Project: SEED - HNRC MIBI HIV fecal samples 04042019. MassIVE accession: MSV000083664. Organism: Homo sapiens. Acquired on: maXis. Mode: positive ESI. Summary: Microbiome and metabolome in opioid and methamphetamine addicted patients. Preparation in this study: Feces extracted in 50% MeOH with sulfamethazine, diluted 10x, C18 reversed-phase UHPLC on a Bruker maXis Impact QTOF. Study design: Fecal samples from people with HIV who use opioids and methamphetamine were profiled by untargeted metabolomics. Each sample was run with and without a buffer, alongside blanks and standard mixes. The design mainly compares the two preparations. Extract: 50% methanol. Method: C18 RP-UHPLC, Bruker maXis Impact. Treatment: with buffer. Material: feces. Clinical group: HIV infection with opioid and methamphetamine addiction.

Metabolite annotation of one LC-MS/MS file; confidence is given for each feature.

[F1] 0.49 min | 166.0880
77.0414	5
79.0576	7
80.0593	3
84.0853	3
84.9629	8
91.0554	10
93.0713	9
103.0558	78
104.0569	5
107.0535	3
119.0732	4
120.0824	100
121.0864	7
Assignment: [M+H]+ of Phenylalanine (C9H11NO2); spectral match. c1ccccc1CC(N)C(=O)O. Class: Carboxylic acids and derivatives.
Peak formulas, by exact mass: 91.0554 C7H7+ benzyl/tropylium; 93.0713 C7H9+ from *Cc1ccccc1; 103.0558 C8H7+; 120.0824 C8H10N+ phenylalanine immonium

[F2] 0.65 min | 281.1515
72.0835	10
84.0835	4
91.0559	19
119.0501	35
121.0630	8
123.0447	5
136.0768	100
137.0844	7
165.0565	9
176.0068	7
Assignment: Tentative: Tyrosyl-Valine (C14H20N2O4, [M+H]+), CC(C)C(NC(=O)C(N)Cc1ccc(O)cc1)C(=O)O, or a close isomer.
Peak formulas, by exact mass: 91.0559 C7H7+; 119.0501 C8H7O+; 121.0630 C3H9N2O3+; 136.0768 C8H10NO+; 165.0565 C9H9O3+

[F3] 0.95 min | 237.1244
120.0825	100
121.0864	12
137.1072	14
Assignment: Likely formula C12H16N2O3 ([M+H]+, ion C12H17N2O3+).
Chance of each structure for C12H16N2O3 [M+H]+: Ala-phe, CC(N)C(=O)NC(Cc1ccccc1)C(=O)O (4%); Cc1cc(C)cc(NNC(=O)CCC(=O)O)c1 (in silico) (4%); Cc1cccc(NNC(=O)CCC(=O)O)c1C (in silico) (3%); something else (89%)
Peak formulas, by exact mass: 120.0825 C8H10N+; 137.1072 C8H13N2+

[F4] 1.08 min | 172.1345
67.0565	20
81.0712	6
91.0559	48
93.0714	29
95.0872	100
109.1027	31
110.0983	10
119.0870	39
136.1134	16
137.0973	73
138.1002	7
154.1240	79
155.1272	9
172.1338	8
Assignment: Putatively gabapentin (C9H17NO2, [M+H]+): C1CCC(CN)(CC(=O)O)CC1. Class: Organic acids and derivatives > Carboxylic acids and derivatives.
Peak formulas, by exact mass: 81.0712 C6H9+; 91.0559 C7H7+; 93.0714 C7H9+; 95.0872 C7H11+; 109.1027 C8H13+; 110.0983 C7H12N+; 119.0870 C9H11+; 136.1134 C9H14N+; 137.0973 C9H13O+; 154.1240 C9H16NO+; 172.1338 C9H18NO2+ (precursor)

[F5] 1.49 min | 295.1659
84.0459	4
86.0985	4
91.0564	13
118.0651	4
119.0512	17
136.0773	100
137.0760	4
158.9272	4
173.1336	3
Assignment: [M+H]+ of C15H22N2O4: H-Tyr-Leu-OH, CC(C)CC(NC(=O)C(N)Cc1ccc(O)cc1)C(=O)O, or an isomer much like it. Likely class: Carboxylic acids and derivatives.
Chance of each structure for C15H22N2O4 [M+H]+: H-Tyr-Leu-OH, CC(C)CC(NC(=O)C(N)Cc1ccc(O)cc1)C(=O)O (41%); H-Tyr-Ile-OH, CCC(C)C(NC(=O)C(N)Cc1ccc(O)cc1)C(=O)O (9%); something else (50%)
Peak formulas, by exact mass: 91.0564 C7H7+; 118.0651 C8H8N+; 119.0512 C8H7O+; 136.0773 C8H10NO+

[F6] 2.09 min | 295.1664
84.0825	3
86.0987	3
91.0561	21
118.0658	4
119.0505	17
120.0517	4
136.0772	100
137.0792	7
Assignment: [M+H]+ of C15H22N2O4: H-Tyr-Leu-OH, CC(C)CC(NC(=O)C(N)Cc1ccc(O)cc1)C(=O)O, or an isomer much like it.
Chance of each structure for C15H22N2O4 [M+H]+: H-Tyr-Leu-OH, CC(C)CC(NC(=O)C(N)Cc1ccc(O)cc1)C(=O)O (41%); H-Tyr-Ile-OH, CCC(C)C(NC(=O)C(N)Cc1ccc(O)cc1)C(=O)O (9%); something else (50%)
Peak formulas, by exact mass: 91.0561 C7H7+; 118.0658 C8H8N+; 119.0505 C8H7O+; 136.0772 C8H10NO+

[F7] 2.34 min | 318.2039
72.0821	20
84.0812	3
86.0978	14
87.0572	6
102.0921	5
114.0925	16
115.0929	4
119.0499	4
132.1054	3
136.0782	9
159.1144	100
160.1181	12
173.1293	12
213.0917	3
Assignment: Likely formula C14H27N3O5 ([M+H]+, ion C14H28N3O5+). Likely class: Carboxylic acids and derivatives.
Chance of each structure for C14H27N3O5 [M+H]+: Ser-Val-Leu, CC(C)CC(NC(=O)C(NC(=O)C(N)CO)C(C)C)C(=O)O (14%); Ser-Val-Ile, CCC(C)C(NC(=O)C(NC(=O)C(N)CO)C(C)C)C(=O)O (7%); something else (79%)
Peak formulas, by exact mass: 72.0821 C4H10N+; 86.0978 C5H12N+; 87.0572 C3H7N2O+; 102.0921 C5H12NO+; 114.0925 C6H12NO+; 136.0782 C8H10NO+; 159.1144 C7H15N2O2+; 173.1293 C8H17N2O2+

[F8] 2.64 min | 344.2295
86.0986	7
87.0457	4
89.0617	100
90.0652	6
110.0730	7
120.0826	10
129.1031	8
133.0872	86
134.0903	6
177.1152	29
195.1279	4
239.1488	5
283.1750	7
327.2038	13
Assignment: Best structure, with high confidence: heptaethylene glycol, OCCOCCOCCOCCOCCOCCOCCO (C14H30O8, [M+NH4]+). Likely class: Organooxygen compounds.
Chance of each structure for C14H30O8 [M+NH4]+: heptaethylene glycol, OCCOCCOCCOCCOCCOCCOCCO (93%); something else (7%)
Peak formulas, by exact mass: 89.0617 C4H9O2+ from *CCOCCO; 133.0872 C6H13O3+ from *CCOCCOCCO; 177.1152 C8H17O4+ from *CCOCCOCCOCCO; 239.1488 C10H23O6+ from *OCCOCCOCCOCCOCCO; 283.1750 C12H27O7+ from *OCCOCCOCCOCCOCCOCCO; 327.2038 C14H31O8+

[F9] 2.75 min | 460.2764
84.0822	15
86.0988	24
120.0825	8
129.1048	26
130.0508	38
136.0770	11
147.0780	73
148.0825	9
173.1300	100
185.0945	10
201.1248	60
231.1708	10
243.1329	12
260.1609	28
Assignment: Likely formula C20H37N5O7 ([M+H]+, ion C20H38N5O7+).
Peak formulas, by exact mass: 84.0822 C5H10N+; 86.0988 C5H12N+; 120.0825 C8H10N+; 129.1048 C6H13N2O+; 130.0508 C5H8NO3+; 136.0770 C8H10NO+; 147.0780 C5H11N2O3+; 173.1300 C8H17N2O2+; 185.0945 C8H13N2O3+; 201.1248 C9H17N2O3+; 243.1329 C6H19N4O6+; 260.1609 C11H22N3O4+

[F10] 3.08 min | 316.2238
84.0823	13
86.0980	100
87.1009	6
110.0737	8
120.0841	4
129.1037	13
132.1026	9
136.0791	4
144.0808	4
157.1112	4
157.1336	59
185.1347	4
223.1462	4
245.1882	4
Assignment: Likely formula C15H29N3O4 ([M+H]+, ion C15H30N3O4+).
Chance of each structure for C15H29N3O4 [M+H]+: Ala-Ile-Ile, CCC(C)C(NC(=O)C(NC(=O)C(C)N)C(C)CC)C(=O)O (8%); Ala-Ile-Leu, CCC(C)C(NC(=O)C(C)N)C(=O)NC(CC(C)C)C(=O)O (6%); Ala-Leu-Ile, CCC(C)C(NC(=O)C(CC(C)C)NC(=O)C(C)N)C(=O)O (5%); Ala-Leu-Leu, CC(C)CC(NC(=O)C(CC(C)C)NC(=O)C(C)N)C(=O)O (3%); something else (78%)
Peak formulas, by exact mass: 84.0823 C5H10N+; 86.0980 C5H12N+; 129.1037 C6H13N2O+; 132.1026 C6H14NO2+; 144.0808 C10H10N+; 157.1336 C8H17N2O+; 185.1347 C14H17+

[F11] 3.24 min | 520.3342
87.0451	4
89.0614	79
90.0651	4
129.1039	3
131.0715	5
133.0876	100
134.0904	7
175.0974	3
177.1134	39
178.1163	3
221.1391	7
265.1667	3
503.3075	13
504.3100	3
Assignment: [M+NH4]+ of undecaethylene glycol (C22H46O12); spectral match. OCCOCCOCCOCCOCCOCCOCCOCCOCCOCCOCCO. Belongs to Organic oxygen compounds / Organooxygen compounds.
Peak formulas, by exact mass: 87.0451 C4H7O2+; 89.0614 C4H9O2+ from *CCOCCO; 131.0715 C6H11O3+; 133.0876 C6H13O3+ from *CCOCCOCCO; 175.0974 C8H15O4+; 177.1134 C8H17O4+ from *CCOCCOCCOCCO; 221.1391 C10H21O5+ from *CCOCCOCCOCCOCCO; 503.3075 C22H47O12+

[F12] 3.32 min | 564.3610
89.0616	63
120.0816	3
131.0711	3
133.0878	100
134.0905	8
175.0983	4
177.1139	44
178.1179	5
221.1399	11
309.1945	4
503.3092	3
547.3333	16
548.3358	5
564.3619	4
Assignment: [M+NH4]+ of C24H50O13. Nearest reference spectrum dodecaethylene glycol, OCCOCCOCCOCCOCCOCCOCCOCCOCCOCCOCCOCCO; the fit is partial, so an isomer is as likely. Belongs to Organic oxygen compounds > Organooxygen compounds.
Peak formulas, by exact mass: 89.0616 C4H9O2+; 131.0711 C6H11O3+; 133.0878 C6H13O3+; 175.0983 C8H15O4+; 177.1139 C8H17O4+; 221.1399 C10H21O5+; 309.1945 C14H29O7+; 547.3333 C24H51O13+; 564.3619 C24H54NO13+ (precursor)

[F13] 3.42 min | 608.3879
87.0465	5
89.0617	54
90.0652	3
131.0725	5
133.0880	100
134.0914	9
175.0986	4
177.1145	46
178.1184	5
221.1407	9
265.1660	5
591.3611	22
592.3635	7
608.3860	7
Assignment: Formula C26H54O14, ion [M+NH4]+. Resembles HO-PEG13-OH (O(CCOCCOCCOCCO)CCOCCOCCOCCOCCOCCOCCOCCOCCO) but not peak for peak; possibly an isomer.
Peak formulas, by exact mass: 87.0465 C4H7O2+; 89.0617 C4H9O2+; 133.0880 C6H13O3+; 177.1145 C8H17O4+; 221.1407 C10H21O5+; 265.1660 C12H25O6+; 608.3860 C26H58NO14+ (precursor)

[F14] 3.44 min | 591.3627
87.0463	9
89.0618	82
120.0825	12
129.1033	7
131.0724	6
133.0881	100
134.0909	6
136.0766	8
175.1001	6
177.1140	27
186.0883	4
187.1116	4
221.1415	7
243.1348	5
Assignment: C26H54O14, [M+H]+: HO-PEG13-OH or an isomer (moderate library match). OCCOCCOCCOCCOCCOCCOCCOCCOCCOCCOCCOCCOCCO May be an in-source fragment of F13.
Peak formulas, by exact mass: 87.0463 C4H7O2+; 89.0618 C4H9O2+; 131.0724 C6H11O3+; 133.0881 C6H13O3+; 177.1140 C8H17O4+; 221.1415 C10H21O5+

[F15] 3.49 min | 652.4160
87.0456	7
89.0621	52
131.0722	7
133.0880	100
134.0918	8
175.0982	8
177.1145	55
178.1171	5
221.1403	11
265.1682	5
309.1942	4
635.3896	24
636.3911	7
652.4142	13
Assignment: Formula C28H58O15, ion [M+NH4]+. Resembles HO-PEG14-OH (C(COCCOCCOCCOCCOCCOCCOCCOCCOCCOCCOCCOCCO)OCCO) but not peak for peak; possibly an isomer.
Peak formulas, by exact mass: 87.0456 C4H7O2+; 89.0621 C4H9O2+; 131.0722 C6H11O3+; 133.0880 C6H13O3+; 175.0982 C8H15O4+; 177.1145 C8H17O4+; 221.1403 C10H21O5+; 265.1682 C12H25O6+; 309.1942 C14H29O7+; 635.3896 C28H59O15+; 652.4142 C28H62NO15+ (precursor)

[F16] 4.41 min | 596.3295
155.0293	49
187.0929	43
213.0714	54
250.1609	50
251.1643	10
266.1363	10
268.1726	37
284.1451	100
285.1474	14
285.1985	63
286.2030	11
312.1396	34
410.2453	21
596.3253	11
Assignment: Likely formula C32H45N5O4S ([M+H]+, ion C32H46N5O4S+). Likely class: Carboxylic acids and derivatives.
Chance of each structure for C32H45N5O4S [M+H]+: CC(C)C(NC(=O)N(C)Cc1csc(C(C)(C)O)n1)C(=O)NC(Cc1ccccc1)CC(O)C(N)Cc1ccccc1 (55%); CC(C)C1=NC(CN(C)C(=O)NC(C(=O)NC(Cc2ccccc2)CC(O)C(N)Cc2ccccc2)C(C)C)=CS1=O (4%); CC(C)c1scc(CN(C)C(=O)NC(C(=O)NC(Cc2ccccc2)CC(O)C(N)Cc2ccccc2)C(C)C)[n+]1[O-] (3%); something else (38%)
Peak formulas, by exact mass: 155.0293 C6H7N2OS+; 187.0929 C8H15N2OS+; 266.1363 C13H20N3OS+; 285.1985 C18H25N2O+; 410.2453 C24H32N3O3+; 596.3253 C32H46N5O4S+ (precursor)

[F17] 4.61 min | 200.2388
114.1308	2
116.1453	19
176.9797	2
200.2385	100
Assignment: Composition C13H30N+; not identified further. Likely class: Organonitrogen compounds.
Peak formulas, by exact mass: 116.1453 C7H18N+; 200.2385 C13H30N+ (precursor)

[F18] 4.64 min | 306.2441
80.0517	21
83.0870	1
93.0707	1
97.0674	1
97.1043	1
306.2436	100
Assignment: Composition C19H32NO2+; not identified further.
Peak formulas, by exact mass: 80.0517 C5H6N+; 83.0870 C6H11+; 93.0707 C7H9+; 306.2436 C19H32NO2+ (precursor)

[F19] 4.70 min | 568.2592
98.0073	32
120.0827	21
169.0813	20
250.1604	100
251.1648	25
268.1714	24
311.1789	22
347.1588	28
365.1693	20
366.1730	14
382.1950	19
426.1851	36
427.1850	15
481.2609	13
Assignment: Likely formula C29H37N5O5S ([M+H]+, ion C29H38N5O5S+). Likely class: Carboxylic acids and derivatives.
Chance of each structure for C29H37N5O5S [M+H]+: CC(C)C(NC(N)=O)C(=O)NC(Cc1ccccc1)CC(O)C(Cc1ccccc1)NC(=O)OCc1cncs1 (in silico) (23%); something else (77%)
Peak formulas, by exact mass: 98.0073 C4H4NS+; 120.0827 C8H10N+; 169.0813 C8H13N2S+

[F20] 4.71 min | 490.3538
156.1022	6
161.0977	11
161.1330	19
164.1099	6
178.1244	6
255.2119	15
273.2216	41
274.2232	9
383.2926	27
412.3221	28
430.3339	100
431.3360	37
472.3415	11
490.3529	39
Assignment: Likely formula C29H47NO5 ([M+H]+, ion C29H48NO5+).
Chance of each structure for C29H47NO5 [M+H]+: CC(=O)OC1CC(CO)CNC12OC1CC3C4CCC5CC(O)CCC5(C)C4CCC3(C)C1C2C (in silico) (15%); CC(=O)OC1CCC2(C)C(CCC3C2CCC2(C)C3CC3OC4(NCC(CO)CC4O)C(C)C32)C1 (in silico) (3%); something else (82%)
Peak formulas, by exact mass: 156.1022 C8H14NO2+; 161.0977 C11H13O+; 161.1330 C12H17+; 164.1099 C10H14NO+; 178.1244 C11H16NO+; 255.2119 C19H27+; 273.2216 C19H29O+; 412.3221 C27H42NO2+; 430.3339 C27H44NO3+; 472.3415 C29H46NO4+; 490.3529 C29H48NO5+ (precursor)

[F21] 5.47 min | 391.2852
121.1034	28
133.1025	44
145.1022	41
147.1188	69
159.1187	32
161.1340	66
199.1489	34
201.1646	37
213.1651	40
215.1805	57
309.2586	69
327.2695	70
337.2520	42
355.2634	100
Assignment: Neutral formula C24H38O4 ([M+H]+); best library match 12-Ketolithocholic acid, SMILES CC(CCC(=O)O)C1CCC2C3CCC4CC(O)CCC4(C)C3CC(=O)C12C.
Peak formulas, by exact mass: 121.1034 C9H13+; 133.1025 C10H13+; 145.1022 C11H13+; 147.1188 C11H15+; 159.1187 C12H15+; 161.1340 C12H17+; 199.1489 C15H19+; 201.1646 C15H21+; 213.1651 C16H21+; 215.1805 C16H23+; 309.2586 C23H33+; 327.2695 C23H35O+; 337.2520 C24H33O+; 355.2634 C24H35O2+

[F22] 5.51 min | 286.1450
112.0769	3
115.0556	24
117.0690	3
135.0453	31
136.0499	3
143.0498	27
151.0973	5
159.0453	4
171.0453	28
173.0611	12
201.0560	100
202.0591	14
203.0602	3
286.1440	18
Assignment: Piperine, C17H19NO3, [M+H]+, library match (level 2). SMILES O=C(C=CC=Cc1ccc2c(c1)OCO2)N1CCCCC1.
Peak formulas, by exact mass: 112.0769 C6H10NO+ from *C(=O)N1CCCCC1; 115.0556 C9H7+; 135.0453 C8H7O2+; 143.0498 C10H7O+; 159.0453 C10H7O2+; 171.0453 C11H7O2+; 173.0611 C11H9O2+ from *C=CC=Cc1ccc2c(c1)OCO2; 201.0560 C12H9O3+ from *C(=O)C=CC=Cc1ccc2c(c1)OCO2; 286.1440 C17H20NO3+ (precursor)

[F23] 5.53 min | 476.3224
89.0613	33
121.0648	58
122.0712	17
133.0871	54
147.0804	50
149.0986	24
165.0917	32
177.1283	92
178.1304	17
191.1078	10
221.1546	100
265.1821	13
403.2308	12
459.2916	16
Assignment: Likely formula C24H42O8 ([M+NH4]+, ion C24H46NO8+). Likely class: Benzene and substituted derivatives.
Chance of each structure for C24H42O8 [M+NH4]+: CC(C)(C)c1ccc(OCCOCCOCCOCCOCCOCCOCCO)cc1 (in silico) (20%); something else (80%)
Peak formulas, by exact mass: 89.0613 C4H9O2+; 121.0648 C8H9O+; 133.0871 C6H13O3+; 147.0804 C10H11O+; 149.0986 C10H13O+; 165.0917 C10H13O2+; 177.1283 C12H17O+; 191.1078 C12H15O2+; 221.1546 C14H21O2+

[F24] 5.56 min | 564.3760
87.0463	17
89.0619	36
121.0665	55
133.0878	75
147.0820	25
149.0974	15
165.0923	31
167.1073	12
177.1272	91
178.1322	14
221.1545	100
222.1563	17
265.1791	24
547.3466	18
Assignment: Likely formula C28H50O10 ([M+NH4]+, ion C28H54NO10+).
Chance of each structure for C28H50O10 [M+NH4]+: CC(C)(C)c1ccc(OCCOCCOCCOCCOCCOCCOCCOCCOCCO)cc1 (in silico) (19%); something else (81%)
Peak formulas, by exact mass: 87.0463 C4H7O2+; 89.0619 C4H9O2+; 121.0665 C8H9O+; 133.0878 C6H13O3+; 147.0820 C10H11O+; 149.0974 C10H13O+; 165.0923 C10H13O2+; 167.1073 C10H15O2+; 177.1272 C12H17O+; 221.1545 C14H21O2+; 547.3466 C28H51O10+

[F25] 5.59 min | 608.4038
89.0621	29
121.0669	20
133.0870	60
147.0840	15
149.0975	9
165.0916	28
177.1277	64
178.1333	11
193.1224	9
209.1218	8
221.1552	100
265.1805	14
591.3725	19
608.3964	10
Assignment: Likely formula C30H54O11 ([M+NH4]+, ion C30H58NO11+). Likely class: Benzene and substituted derivatives.
Chance of each structure for C30H54O11 [M+NH4]+: CC(C)(C)c1ccc(OCCOCCOCCOCCOCCOCCOCCOCCOCCOCCO)cc1 (in silico) (20%); CCCCc1ccc(OCCOCCOCCOCCOCCOCCOCCOCCOCCOCCO)cc1 (6%); something else (74%)
Peak formulas, by exact mass: 89.0621 C4H9O2+; 121.0669 C8H9O+; 133.0870 C6H13O3+; 149.0975 C10H13O+; 165.0916 C10H13O2+; 177.1277 C12H17O+; 193.1224 C12H17O2+; 221.1552 C14H21O2+; 265.1805 C16H25O3+

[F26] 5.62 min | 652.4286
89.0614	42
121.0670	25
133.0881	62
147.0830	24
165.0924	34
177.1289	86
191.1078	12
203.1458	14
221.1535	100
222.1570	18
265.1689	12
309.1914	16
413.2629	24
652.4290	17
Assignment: Composition C32H62NO12+; not identified further. Likely class: Benzene and substituted derivatives.
Peak formulas, by exact mass: 89.0614 C4H9O2+; 121.0670 C8H9O+; 133.0881 C6H13O3+; 147.0830 C10H11O+; 165.0924 C10H13O2+; 177.1289 C12H17O+; 191.1078 C12H15O2+; 203.1458 C14H19O+; 221.1535 C14H21O2+; 309.1914 C14H29O7+; 652.4290 C32H62NO12+ (precursor)

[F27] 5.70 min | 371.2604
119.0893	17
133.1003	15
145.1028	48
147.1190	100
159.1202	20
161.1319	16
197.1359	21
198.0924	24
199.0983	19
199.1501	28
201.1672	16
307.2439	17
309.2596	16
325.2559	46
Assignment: Composition C24H35O3+; not identified further. Likely class: Steroids and steroid derivatives.
Peak formulas, by exact mass: 145.1028 C11H13+; 147.1190 C11H15+; 197.1359 C15H17+; 199.1501 C15H19+; 201.1672 C15H21+; 307.2439 C23H31+; 309.2596 C23H33+; 325.2559 C23H33O+

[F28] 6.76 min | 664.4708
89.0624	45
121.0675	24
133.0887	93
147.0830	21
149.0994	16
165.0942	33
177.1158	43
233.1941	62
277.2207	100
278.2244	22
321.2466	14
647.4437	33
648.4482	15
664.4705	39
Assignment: Composition C34H66NO11+; not identified further.
Peak formulas, by exact mass: 121.0675 C8H9O+; 133.0887 C6H13O3+; 147.0830 C10H11O+; 165.0942 C10H13O2+; 233.1941 C16H25O+; 277.2207 C18H29O2+; 321.2466 C20H33O3+; 647.4437 C34H63O11+; 664.4705 C34H66NO11+ (precursor)

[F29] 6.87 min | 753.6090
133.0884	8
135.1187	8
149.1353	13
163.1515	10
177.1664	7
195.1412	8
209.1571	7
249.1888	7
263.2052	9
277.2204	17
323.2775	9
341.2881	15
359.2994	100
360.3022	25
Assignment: Composition C48H81O6+; not identified further. Likely class: Steroids and steroid derivatives.
Peak formulas, by exact mass: 135.1187 C10H15+; 149.1353 C11H17+; 177.1664 C13H21+; 195.1412 C12H19O2+; 209.1571 C13H21O2+; 249.1888 C16H25O2+; 263.2052 C17H27O2+; 277.2204 C18H29O2+; 323.2775 C24H35+; 341.2881 C24H37O+; 359.2994 C24H39O2+

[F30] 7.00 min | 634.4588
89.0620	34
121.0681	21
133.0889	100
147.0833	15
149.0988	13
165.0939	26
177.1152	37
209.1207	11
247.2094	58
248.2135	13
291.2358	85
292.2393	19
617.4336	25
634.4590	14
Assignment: Composition C33H64NO10+; not identified further.
Peak formulas, by exact mass: 89.0620 C4H9O2+; 147.0833 C10H11O+; 149.0988 C10H13O+; 165.0939 C10H13O2+; 177.1152 C8H17O4+; 209.1207 C12H17O3+; 247.2094 C17H27O+; 291.2358 C19H31O2+; 617.4336 C33H61O10+; 634.4590 C33H64NO10+ (precursor)

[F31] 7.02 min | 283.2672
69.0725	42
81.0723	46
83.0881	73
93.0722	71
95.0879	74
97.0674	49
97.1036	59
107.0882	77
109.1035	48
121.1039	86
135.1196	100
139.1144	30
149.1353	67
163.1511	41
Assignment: Composition C18H35O2+; not identified further. Another ion of the same compound would help confirm this.
Peak formulas, by exact mass: 93.0722 C7H9+; 95.0879 C7H11+; 97.1036 C7H13+; 109.1035 C8H13+; 121.1039 C9H13+; 135.1196 C10H15+; 139.1144 C9H15O+; 149.1353 C11H17+

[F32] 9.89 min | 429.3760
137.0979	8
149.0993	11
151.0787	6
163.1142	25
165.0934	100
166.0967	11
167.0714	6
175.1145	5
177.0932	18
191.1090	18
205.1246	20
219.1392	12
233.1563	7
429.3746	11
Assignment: Composition C29H49O2+; not identified further. Likely class: Prenol lipids.
Chance of each structure: Cc1c(C)c2c(c(C)c1O)C=CC(C)(CCCC(C)CCCC(C)CCCC(C)C)O2 as [M+H]+ (12%); Tocopherylquinone, CC1=C(C)C(=O)C(CCC(C)(O)CCCC(C)CCCC(C)CCCC(C)C)=C(C)C1=O as [M+H-H2O]+ (9%); Cc1c(C)c2c(c(C)c1O)CCC(C)(CCCC(C)CCCC(C)CCCC(C)(C)O)O2 as [M+H-H2O]+ (4%); 13-hydroxy-alpha-tocopherol, Cc1c(C)c2c(c(C)c1O)CCC(C)(CCCC(C)CCCC(C)CCCC(C)CO)O2 as [M+H-H2O]+ (3%); something else (72%)
Peak formulas, by exact mass: 137.0979 C9H13O+; 163.1142 C11H15O+; 165.0934 C10H13O2+; 175.1145 C12H15O+; 177.0932 C11H13O2+; 191.1090 C12H15O2+; 205.1246 C13H17O2+; 219.1392 C14H19O2+; 233.1563 C15H21O2+; 429.3746 C29H49O2+ (precursor)

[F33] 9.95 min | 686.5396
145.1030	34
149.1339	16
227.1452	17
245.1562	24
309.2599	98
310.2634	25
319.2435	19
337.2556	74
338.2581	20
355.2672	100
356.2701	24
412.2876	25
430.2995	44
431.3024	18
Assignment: Likely formula C42H71NO6 ([M+H]+, ion C42H72NO6+). Likely class: Steroids and steroid derivatives.
Chance of each structure for C42H71NO6 [M+H]+: CCCCCCCCCCCCCCCC(=O)OC1CCC2(C)C(CCC3C2CC(=O)C2(C)C(C(C)CCC(=O)NCC(=O)O)CCC32)C1 (in silico) (18%); something else (82%)
Peak formulas, by exact mass: 145.1030 C11H13+; 149.1339 C11H17+; 227.1452 C16H19O+; 245.1562 C16H21O2+; 309.2599 C23H33+; 319.2435 C24H31+; 337.2556 C24H33O+; 355.2672 C24H35O2+; 412.2876 C26H38NO3+; 430.2995 C26H40NO4+

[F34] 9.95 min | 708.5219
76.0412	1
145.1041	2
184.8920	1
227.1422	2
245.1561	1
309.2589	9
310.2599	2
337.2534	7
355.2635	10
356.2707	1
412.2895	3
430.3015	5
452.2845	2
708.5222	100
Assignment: Likely formula C42H71NO6 ([M+Na]+, ion C42H71NNaO6+). Likely class: Steroids and steroid derivatives. Another ion of the same compound would help confirm this.
Peak formulas, by exact mass: 76.0412 C2H6NO2+; 145.1041 C11H13+; 227.1422 C14H20NaO+; 245.1561 C16H21O2+; 430.3015 C26H40NO4+; 452.2845 C26H39NNaO4+; 708.5222 C42H71NNaO6+ (precursor)

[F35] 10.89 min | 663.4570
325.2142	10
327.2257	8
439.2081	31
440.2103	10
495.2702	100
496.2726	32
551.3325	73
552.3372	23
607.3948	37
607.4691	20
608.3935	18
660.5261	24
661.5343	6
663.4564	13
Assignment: Neutral formula C42H63O4P ([M+H]+); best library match Tris(2,4-di-tert-butylphenyl)phosphate, SMILES CC(C)(C)c1ccc(OP(=O)(Oc2ccc(C(C)(C)C)cc2C(C)(C)C)Oc2ccc(C(C)(C)C)cc2C(C)(C)C)c(C(C)(C)C)c1. Belongs to Organic phosphoric acids and derivatives.
Peak formulas, by exact mass: 439.2081 C26H32O4P+; 495.2702 C30H40O4P+; 551.3325 C34H48O4P+; 607.3948 C38H56O4P+; 663.4564 C42H64O4P+ (precursor)

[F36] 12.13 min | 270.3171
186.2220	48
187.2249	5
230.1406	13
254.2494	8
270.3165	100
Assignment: Composition C18H40N+; not identified further. Likely class: Organonitrogen compounds.
Peak formulas, by exact mass: 186.2220 C12H28N+; 270.3165 C18H40N+ (precursor)
